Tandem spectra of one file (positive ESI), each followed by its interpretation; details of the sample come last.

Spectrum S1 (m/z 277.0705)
{"peaks": [[68.9971, 6, "C3HO2+"], [111.0075, 30, "C5H3O3+"], [165.0544, 5, "C9H9O3+"], [167.0701, 12], [173.0595, 5, "C11H9O2+"], [189.0544, 8, "C11H9O3+"], [191.0701, 100, "C11H11O3+"], [192.0735, 6], [193.0494, 20, "C10H9O4+"], [203.0701, 4, "C12H11O3+"], [216.1016, 20], [217.0493, 45, "C12H9O4+"], [217.0822, 7], [231.0649, 17, "C13H11O4+"], [234.1121, 15], [235.0597, 11, "C12H11O5+"], [242.0808, 13], [243.0650, 8], [259.0598, 59, "C14H11O5+"], [260.0630, 5], [260.0914, 25], [277.0703, 18, "C14H13O6+ (precursor)"]]}
Result: Likely formula C14H12O6 ([M+H]+, ion C14H13O6+). Retention time: 2.5 min.

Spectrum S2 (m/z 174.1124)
{"peaks": [[67.0543, 3], [86.0963, 100, "C5H12N+"], [87.0996, 3], [109.1012, 4], [128.1069, 29, "C7H14NO+"], [132.1018, 33, "C6H14NO2+"], [146.0599, 4]]}
Result: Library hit: N-acetyl-l-leucine; C8H15NO3; [M+H]+; CC(=O)NC(CC(C)C)C(=O)O. Regioisomers cannot be ruled out by MS2. Class: Organic acids and derivatives / Carboxylic acids and derivatives. Retention time: 2.5 min.

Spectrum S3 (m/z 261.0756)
{"peaks": [[151.0726, 5], [163.0728, 2], [177.0909, 11, "C11H13O2+"], [181.0831, 3], [187.0753, 3, "C12H11O2+"], [189.0545, 27, "C11H9O3+"], [190.0580, 2], [205.0859, 11, "C12H13O3+"], [215.0702, 4, "C13H11O3+"], [216.0180, 2], [216.0743, 2], [216.1018, 2], [217.0494, 30, "C12H9O4+"], [217.0826, 4], [218.0531, 3], [219.0651, 4, "C12H11O4+"], [232.0684, 2], [233.0462, 1], [233.0808, 6, "C13H13O4+"], [242.0895, 7], [243.0651, 9, "C14H11O4+"], [261.0757, 100, "C14H13O5+ (precursor)"]]}
Result: The ion is C14H13O5+. Retention time: 2.5 min.

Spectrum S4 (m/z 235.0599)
{"peaks": [[148.0280, 5], [157.0332, 3], [161.0596, 5, "C10H9O2+"], [161.0959, 9], [174.0674, 4], [175.0751, 15], [185.0596, 7], [189.0545, 100, "C11H9O3+"], [189.0904, 18], [190.0583, 6], [191.0700, 8, "C11H11O3+"], [192.0181, 4], [193.0495, 11, "C10H9O4+"], [193.1386, 4], [201.0232, 2], [207.0646, 4, "C11H11O4+"], [216.1015, 3], [217.0495, 100, "C12H9O4+"], [217.0844, 45], [218.0531, 6], [218.0875, 3], [235.0577, 20, "C12H11O5+ (precursor)"]]}
Result: Likely formula C12H10O5 ([M+H]+, ion C12H11O5+). Retention time: 2.5 min.
Chance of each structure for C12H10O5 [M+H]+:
- Cc1cc(=O)c2c(CC(=O)O)cc(O)cc2o1, p=12%
- Anhydrobrazilic Acid, COc1ccc2c(=O)c(CC(=O)O)coc2c1, p=8%
- 6-acetyl-5,7-dihydroxy-2-methylchromen-4-one, CC(=O)c1c(O)cc2oc(C)cc(=O)c2c1O, p=4%
- other, p=76%

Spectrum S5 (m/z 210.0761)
{"peaks": [[122.0600, 34, "C7H8NO+"], [124.0757, 11, "C7H10NO+"], [131.0855, 8], [133.0759, 18], [149.0234, 6, "C8H5O3+"], [149.0962, 6], [150.0548, 37, "C8H8NO2+"], [151.0392, 7, "C8H7O3+"], [151.0863, 10], [154.0497, 7, "C7H8NO3+"], [164.0162, 36], [164.0701, 7, "C9H10NO2+"], [165.0191, 6], [167.0700, 6, "C9H11O3+"], [168.0650, 9, "C8H10NO3+"], [174.0547, 7, "C10H8NO2+"], [182.0268, 17], [182.0810, 6, "C9H12NO3+"], [192.0113, 30], [192.0654, 100, "C10H10NO3+"], [193.0685, 5], [210.0756, 19, "C10H12NO4+ (precursor)"]]}
Result: Likely formula C10H11NO4 ([M+H]+, ion C10H12NO4+). Class: Benzene and substituted derivatives. Retention time: 2.5 min.

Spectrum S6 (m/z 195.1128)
{"peaks": [[113.9636, 3], [123.0915, 18, "C7H11N2+"], [135.0439, 2], [136.0392, 3, "C7H6NO2+"], [149.1072, 79, "C9H13N2+"], [150.1107, 4], [163.0724, 5], [165.0881, 19], [177.1021, 52, "C10H13N2O+"], [178.0860, 4, "C10H12NO2+"], [178.1052, 3], [195.1127, 100, "C10H15N2O2+ (precursor)"]]}
Result: The ion is C10H15N2O2+. Retention time: 2.6 min.
Chance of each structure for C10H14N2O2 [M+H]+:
- 3-ethyl-4-(1H-imidazol-5-ylmethyl)oxolan-2-one, CCC1C(=O)OCC1Cc1cnc[nH]1, p=11%
- Laccarin, CC(O)=C1C(O)=NC2C1=NCCC2C, p=7%
- 3-(4,5,6,7-tetrahydro-1H-benzimidazol-2-yl)propanoic acid, O=C(O)CCc1nc2c([nH]1)CCCC2, p=4%
- other, p=78%

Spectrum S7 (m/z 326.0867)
{"peaks": [[62.0602, 46], [95.0855, 8, "C7H11+"], [177.0547, 8, "C10H9O3+"], [182.0497, 11], [183.1128, 16], [191.0818, 30], [203.0661, 20], [205.0493, 49, "C11H9O4+"], [206.0530, 8], [208.0284, 13], [217.0802, 14], [229.0491, 28, "C13H9O4+"], [231.0282, 22, "C12H7O5+"], [247.0600, 83, "C13H11O5+"], [249.0393, 100, "C12H9O6+"], [249.1065, 24], [255.0290, 28], [273.0403, 15], [279.1172, 20], [291.0496, 93, "C14H11O7+"], [307.1281, 13], [309.0595, 19, "C14H13O8+"]]}
Result: The ion is C14H16NO8+. Retention time: 2.6 min.

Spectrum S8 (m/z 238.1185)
{"peaks": [[122.0599, 3], [133.0648, 2], [137.0596, 3], [139.0390, 2], [153.0909, 5, "C9H13O2+"], [163.0728, 8], [164.1068, 8, "C10H14NO+"], [181.0858, 3], [189.0543, 3], [191.0706, 2], [192.1002, 2], [192.1129, 4], [195.0287, 6], [197.0806, 11], [198.1123, 49, "C10H16NO3+"], [207.0650, 8], [210.1123, 2], [219.0654, 4], [220.1079, 100, "C11H14N3O2+"], [221.0808, 2], [221.1116, 5], [238.1189, 55, "C11H16N3O3+ (precursor)"]]}
Result: Best ion formula, uncertain: C11H16N3O3+. Retention time: 2.5 min.

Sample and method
Organism: Alternaria
Instrument: Q Exactive
Time: 3 weeks
Extract: ethyl acetate
Method: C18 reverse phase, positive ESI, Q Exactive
Material: fungal culture extract
Dataset: Chemical and Genetic Fungal Diversity
Keywords: LCMS, ALTERNARIA
